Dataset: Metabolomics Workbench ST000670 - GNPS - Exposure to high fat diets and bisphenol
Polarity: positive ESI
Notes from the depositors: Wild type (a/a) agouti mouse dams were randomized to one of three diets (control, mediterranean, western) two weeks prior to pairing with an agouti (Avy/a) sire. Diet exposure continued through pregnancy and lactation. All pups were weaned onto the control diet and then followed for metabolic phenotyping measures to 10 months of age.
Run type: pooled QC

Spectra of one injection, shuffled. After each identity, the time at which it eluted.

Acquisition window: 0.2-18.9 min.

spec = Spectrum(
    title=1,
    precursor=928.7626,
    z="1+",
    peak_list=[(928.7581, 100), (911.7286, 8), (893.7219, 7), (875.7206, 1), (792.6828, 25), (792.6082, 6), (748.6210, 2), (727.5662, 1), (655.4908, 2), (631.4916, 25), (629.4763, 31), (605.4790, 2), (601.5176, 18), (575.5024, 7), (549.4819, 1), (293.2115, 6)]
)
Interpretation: Likely formula C57H98O8 ([M+NH4]+, ion C57H102NO8+). Likely class: Glycerolipids. Retention time: 8.86 min.
Peak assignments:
m/z 293.2115 C18H29O3+
m/z 575.5024 C37H67O4+
m/z 601.5176 C39H69O4+
m/z 605.4790 C37H65O6+
m/z 629.4763 C39H65O6+
m/z 631.4916 C39H67O6+
m/z 655.4908 C41H67O6+
m/z 893.7219 C57H97O7+ (loss of H2O + NH3)
m/z 911.7286 C57H99O8+ (loss of NH3)
m/z 928.7581 precursor

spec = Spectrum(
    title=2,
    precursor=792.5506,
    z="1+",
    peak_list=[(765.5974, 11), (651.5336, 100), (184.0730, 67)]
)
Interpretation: Composition C45H79NO8P+; not identified further. Likely class: Glycerophospholipids. Retention time: 6.84 min.
Peak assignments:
m/z 184.0730 C5H15NO4P+
m/z 651.5336 C43H71O4+ (loss of C2H8NO4P)

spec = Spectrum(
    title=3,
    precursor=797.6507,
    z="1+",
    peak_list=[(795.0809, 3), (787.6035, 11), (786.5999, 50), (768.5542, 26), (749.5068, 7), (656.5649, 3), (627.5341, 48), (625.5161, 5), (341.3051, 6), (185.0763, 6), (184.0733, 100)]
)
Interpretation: Composition C46H90N2O6P+; not identified further. Retention time: 7.09 min.
Peak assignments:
m/z 184.0733 C5H15NO4P+
m/z 341.3051 C21H41O3+

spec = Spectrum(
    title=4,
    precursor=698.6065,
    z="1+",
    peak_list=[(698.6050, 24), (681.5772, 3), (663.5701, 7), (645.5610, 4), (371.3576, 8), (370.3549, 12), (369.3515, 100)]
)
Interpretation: Likely formula C45H76O4 ([M+NH4]+, ion C45H80NO4+). Retention time: 8.83 min.
Peak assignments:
m/z 369.3515 C27H45+
m/z 663.5701 C45H75O3+ (loss of H2O + NH3)
m/z 698.6050 precursor

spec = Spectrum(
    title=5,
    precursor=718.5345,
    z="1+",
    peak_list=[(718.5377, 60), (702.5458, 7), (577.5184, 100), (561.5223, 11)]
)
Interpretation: Composition C39H77NO8P+; not identified further. Retention time: 6.86 min.
Peak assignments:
m/z 561.5223 C37H69O3+ (loss of C2H8NO5P)
m/z 577.5184 C37H69O4+ (loss of C2H8NO4P)
m/z 718.5377 precursor

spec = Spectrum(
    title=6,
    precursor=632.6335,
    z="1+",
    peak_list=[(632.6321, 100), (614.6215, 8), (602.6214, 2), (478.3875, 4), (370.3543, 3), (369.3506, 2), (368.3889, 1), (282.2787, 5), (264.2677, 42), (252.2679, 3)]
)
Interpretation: Composition C42H82NO2+; not identified further. Retention time: 8.96 min.
Peak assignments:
m/z 252.2679 C17H34N+
m/z 264.2677 C18H34N+
m/z 282.2787 C18H36NO+
m/z 602.6214 C41H80NO+ (loss of CH2O)
m/z 614.6215 C42H80NO+ (loss of H2O)
m/z 632.6321 precursor

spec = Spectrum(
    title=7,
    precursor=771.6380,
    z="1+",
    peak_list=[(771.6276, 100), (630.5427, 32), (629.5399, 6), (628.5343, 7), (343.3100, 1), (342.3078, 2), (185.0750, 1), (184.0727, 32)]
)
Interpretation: SM 39:2;O2, C44H87N2O6P, [M+H]+; sphingomyelin by its class-specific fragments. Retention time: 6.99 min.
Peak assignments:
m/z 184.0727 C5H15NO4P+
m/z 343.3100 C23H39N2+
m/z 771.6276 precursor

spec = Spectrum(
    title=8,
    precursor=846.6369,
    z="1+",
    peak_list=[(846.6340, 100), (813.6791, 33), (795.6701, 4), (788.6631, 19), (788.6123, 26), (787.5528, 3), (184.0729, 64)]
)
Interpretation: Lipid: PC O-42:7 (C50H88NO7P, [M+H]+). Retention time: 7.79 min.
Peak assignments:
m/z 184.0729 C5H15NO4P+
m/z 846.6340 precursor

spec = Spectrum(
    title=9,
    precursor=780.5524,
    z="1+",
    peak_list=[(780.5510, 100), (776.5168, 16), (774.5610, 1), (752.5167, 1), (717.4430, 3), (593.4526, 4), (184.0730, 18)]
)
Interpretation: Composition C42H80NNaO8P+; not identified further. Another ion of the same compound would help confirm this. Retention time: 5.61 min.
Peak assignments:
m/z 593.4526 C32H66O7P+ (loss of C10H14NNaO)
m/z 780.5510 precursor

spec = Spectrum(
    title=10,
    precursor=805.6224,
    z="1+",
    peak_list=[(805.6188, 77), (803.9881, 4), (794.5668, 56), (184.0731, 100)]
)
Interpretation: Likely formula C47H85N2O6P ([M+H]+, ion C47H86N2O6P+). Retention time: 6.15 min.
Peak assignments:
m/z 184.0731 C5H15NO4P+
m/z 805.6188 precursor

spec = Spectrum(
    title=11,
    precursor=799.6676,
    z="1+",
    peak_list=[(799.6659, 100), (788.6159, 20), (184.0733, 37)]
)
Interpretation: [M+H]+ of SM 41:2;O2, C46H91N2O6P. Retention time: 7.61 min.
Peak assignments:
m/z 184.0733 C5H15NO4P+
m/z 799.6659 precursor

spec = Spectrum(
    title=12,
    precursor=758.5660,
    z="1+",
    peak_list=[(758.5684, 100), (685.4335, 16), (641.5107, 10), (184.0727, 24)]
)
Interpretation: Likely formula C42H80NO8P ([M+H]+, ion C42H81NO8P+). Retention time: 7.73 min.
Peak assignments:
m/z 184.0727 C5H15NO4P+
m/z 758.5684 precursor

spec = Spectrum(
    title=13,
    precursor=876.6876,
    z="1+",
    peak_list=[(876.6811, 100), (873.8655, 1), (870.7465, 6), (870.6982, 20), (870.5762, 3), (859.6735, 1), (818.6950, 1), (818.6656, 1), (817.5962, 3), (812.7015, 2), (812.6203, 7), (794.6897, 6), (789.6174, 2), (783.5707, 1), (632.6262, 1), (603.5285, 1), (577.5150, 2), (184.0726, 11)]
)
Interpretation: ether phosphatidylcholine; PC O-44:6; C52H94NO7P; [M+H]+. Only the total of carbons and double bonds is known. Retention time: 8.47 min.
Peak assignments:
m/z 184.0726 C5H15NO4P+
m/z 876.6811 precursor

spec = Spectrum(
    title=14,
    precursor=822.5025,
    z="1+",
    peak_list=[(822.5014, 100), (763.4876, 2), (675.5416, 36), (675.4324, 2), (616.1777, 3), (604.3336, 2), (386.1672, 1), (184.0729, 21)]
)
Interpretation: PC 40:12, C48H72NO8P, [M+H]+; phosphatidylcholine by its class-specific fragments. Retention time: 5.14 min.
Peak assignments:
m/z 184.0729 C5H15NO4P+
m/z 822.5014 precursor

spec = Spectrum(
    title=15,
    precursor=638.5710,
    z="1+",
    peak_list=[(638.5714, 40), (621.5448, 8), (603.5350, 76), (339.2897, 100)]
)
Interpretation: Likely formula C39H72O5 ([M+NH4]+, ion C39H76NO5+). Retention time: 8.07 min.
Peak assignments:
m/z 339.2897 C21H39O3+
m/z 603.5350 C39H71O4+ (loss of H2O + NH3)
m/z 621.5448 C39H73O5+ (loss of NH3)
m/z 638.5714 precursor

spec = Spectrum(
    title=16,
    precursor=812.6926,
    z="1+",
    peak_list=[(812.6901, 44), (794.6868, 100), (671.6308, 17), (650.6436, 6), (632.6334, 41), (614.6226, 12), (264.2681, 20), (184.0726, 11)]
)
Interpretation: Composition C48H94NO8+; not identified further. Retention time: 8.46 min.
Peak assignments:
m/z 184.0726 C9H12O4+•
m/z 264.2681 C18H34N+
m/z 614.6226 C42H80NO+ (loss of C6H14O7)
m/z 632.6334 C42H82NO2+ (loss of C6H12O6)
m/z 650.6436 C42H84NO3+ (loss of C6H10O5)
m/z 671.6308 C45H83O3+ (loss of C3H11NO5)
m/z 794.6868 C48H92NO7+ (loss of H2O)
m/z 812.6901 precursor

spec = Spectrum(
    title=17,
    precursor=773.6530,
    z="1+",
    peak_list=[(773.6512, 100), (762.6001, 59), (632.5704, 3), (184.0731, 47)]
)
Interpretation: sphingomyelin; SM 39:1;O2; C44H89N2O6P; [M+H]+. Retention time: 7.60 min.
Peak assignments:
m/z 184.0731 C5H15NO4P+
m/z 773.6512 precursor

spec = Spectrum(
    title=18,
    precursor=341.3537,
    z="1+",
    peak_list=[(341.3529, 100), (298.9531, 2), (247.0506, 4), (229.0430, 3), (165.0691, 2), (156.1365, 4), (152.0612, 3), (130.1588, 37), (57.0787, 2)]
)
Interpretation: Likely formula C21H44N2O ([M+H]+, ion C21H45N2O+). Retention time: 3.97 min.
Peak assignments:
m/z 130.1588 C8H20N+
m/z 341.3529 precursor
Possible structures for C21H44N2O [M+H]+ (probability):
0.46 1,1-dibutyl-3-dodecylurea, CCCCCCCCCCCCNC(=O)N(CCCC)CCCC
0.54 other

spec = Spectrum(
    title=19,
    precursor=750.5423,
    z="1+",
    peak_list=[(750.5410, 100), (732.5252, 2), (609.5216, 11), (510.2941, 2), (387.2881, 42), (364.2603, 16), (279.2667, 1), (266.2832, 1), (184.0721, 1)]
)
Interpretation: Likely formula C43H76NO7P ([M+H]+, ion C43H77NO7P+). Retention time: 7.03 min.
Peak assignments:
m/z 364.2603 C18H39NO4P+
m/z 387.2881 C25H39O3+
m/z 750.5410 precursor

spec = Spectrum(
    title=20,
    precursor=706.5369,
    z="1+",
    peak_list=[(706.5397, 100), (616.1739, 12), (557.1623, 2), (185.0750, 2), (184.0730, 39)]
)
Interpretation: PC 30:0, C38H76NO8P, [M+H]+; phosphatidylcholine by its class-specific fragments. Retention time: 6.10 min.
Peak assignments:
m/z 184.0730 C5H15NO4P+
m/z 706.5397 precursor

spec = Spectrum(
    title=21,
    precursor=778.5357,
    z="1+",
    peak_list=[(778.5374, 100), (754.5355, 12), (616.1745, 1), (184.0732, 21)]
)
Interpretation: Likely formula C44H76NO8P ([M+H]+, ion C44H77NO8P+). Retention time: 5.53 min.
Peak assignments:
m/z 184.0732 C5H15NO4P+
m/z 778.5374 precursor

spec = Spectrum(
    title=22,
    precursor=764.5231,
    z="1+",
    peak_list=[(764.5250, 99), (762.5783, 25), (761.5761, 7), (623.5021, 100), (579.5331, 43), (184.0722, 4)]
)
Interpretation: [M+H]+ of PE 38:6, C43H74NO8P (rule-based lipid annotation). Retention time: 6.33 min.
Peak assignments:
m/z 579.5331 C37H71O4+ (loss of C6H4NO4P)
m/z 623.5021 C41H67O4+ (loss of C2H8NO4P)
m/z 764.5250 precursor

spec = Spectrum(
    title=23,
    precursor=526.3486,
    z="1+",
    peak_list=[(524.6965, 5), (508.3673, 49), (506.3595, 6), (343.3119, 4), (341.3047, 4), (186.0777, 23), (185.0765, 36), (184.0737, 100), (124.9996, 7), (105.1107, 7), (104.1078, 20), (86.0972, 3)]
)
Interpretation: Likely formula C25H52NO8P ([M+H]+, ion C25H53NO8P+). Retention time: 2.41 min.
Peak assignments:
m/z 104.1078 C5H14NO+
m/z 124.9996 C2H6O4P+
m/z 184.0737 C5H15NO4P+

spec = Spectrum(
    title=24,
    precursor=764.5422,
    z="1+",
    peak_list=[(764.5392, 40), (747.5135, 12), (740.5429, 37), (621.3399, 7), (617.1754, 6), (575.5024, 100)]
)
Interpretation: Composition C40H79NO10P+; not identified further. Retention time: 5.49 min.
Peak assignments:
m/z 575.5024 C37H67O4+ (loss of C3H12NO6P)
m/z 747.5135 C40H76O10P+ (loss of NH3)
m/z 764.5392 precursor

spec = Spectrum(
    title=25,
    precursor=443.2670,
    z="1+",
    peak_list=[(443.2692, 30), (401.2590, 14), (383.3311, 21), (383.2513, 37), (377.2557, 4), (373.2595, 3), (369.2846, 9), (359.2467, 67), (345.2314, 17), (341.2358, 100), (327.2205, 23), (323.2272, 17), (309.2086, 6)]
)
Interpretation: Composition C25H41NaO3P+; not identified further. Possibly formed in the source. Retention time: 3.18 min.

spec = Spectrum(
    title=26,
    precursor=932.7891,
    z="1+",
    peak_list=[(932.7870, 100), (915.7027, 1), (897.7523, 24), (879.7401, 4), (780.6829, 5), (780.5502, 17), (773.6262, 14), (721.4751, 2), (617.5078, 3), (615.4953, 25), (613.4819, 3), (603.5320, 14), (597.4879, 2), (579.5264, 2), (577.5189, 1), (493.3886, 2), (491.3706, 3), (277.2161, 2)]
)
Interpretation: Ion formula probably C57H106NO8+. Retention time: 8.90 min.
Peak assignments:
m/z 277.2161 C18H29O2+
m/z 491.3706 C30H51O5+
m/z 493.3886 C30H53O5+
m/z 577.5189 C37H69O4+
m/z 603.5320 C39H71O4+
m/z 615.4953 C39H67O5+
m/z 773.6262 C48H85O7+ (loss of C9H21NO)
m/z 879.7401 C57H99O6+ (loss of 2 H2O + NH3)
m/z 897.7523 C57H101O7+ (loss of H2O + NH3)
m/z 932.7870 precursor

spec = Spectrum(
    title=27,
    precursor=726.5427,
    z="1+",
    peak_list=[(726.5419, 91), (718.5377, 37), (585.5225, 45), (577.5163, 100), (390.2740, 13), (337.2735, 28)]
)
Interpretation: Composition C41H77NO7P+; not identified further. Retention time: 6.87 min.
Peak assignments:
m/z 337.2735 C21H37O3+
m/z 577.5163 C37H69O4+ (loss of C4H8NO3P)
m/z 585.5225 C39H69O3+ (loss of C2H8NO4P)
m/z 726.5419 precursor

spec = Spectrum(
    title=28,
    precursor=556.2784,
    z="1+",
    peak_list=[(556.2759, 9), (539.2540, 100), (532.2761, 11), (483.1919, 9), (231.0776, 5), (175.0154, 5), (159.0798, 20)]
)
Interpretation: Formula only (level 4): ion C26H35FN9O4+; adduct uncertain. Retention time: 2.92 min.
Peak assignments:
m/z 159.0798 C11H11O+
m/z 483.1919 C22H24FN8O4+ (loss of C4H11N)
m/z 539.2540 C26H32FN8O4+ (loss of NH3)
m/z 556.2759 precursor

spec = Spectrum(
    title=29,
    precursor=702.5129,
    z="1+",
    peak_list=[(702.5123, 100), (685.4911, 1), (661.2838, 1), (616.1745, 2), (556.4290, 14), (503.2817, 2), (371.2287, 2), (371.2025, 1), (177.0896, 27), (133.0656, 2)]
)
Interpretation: Soblidotin, CCC(C)C(C(CC(=O)N1CCCC1C(OC)C(C)C(=O)NCCc1ccccc1)OC)N(C)C(=O)C(NC(=O)C(C(C)C)N(C)C)C(C)C or a close isomer (C39H67N5O6, [M+H]+). Retention time: 3.65 min.
Peak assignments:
m/z 133.0656 C9H9O+
m/z 177.0896 C9H11N3O+•
m/z 371.2287 C17H31N4O5+
m/z 556.4290 C30H58N3O6+ (loss of C9H10N2)
m/z 702.5123 precursor
Possible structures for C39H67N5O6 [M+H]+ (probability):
0.14 Soblidotin, CCC(C)C(C(CC(=O)N1CCCC1C(OC)C(C)C(=O)NCCc1ccccc1)OC)N(C)C(=O)C(NC(=O)C(C(C)C)N(C)C)C(C)C
0.86 other
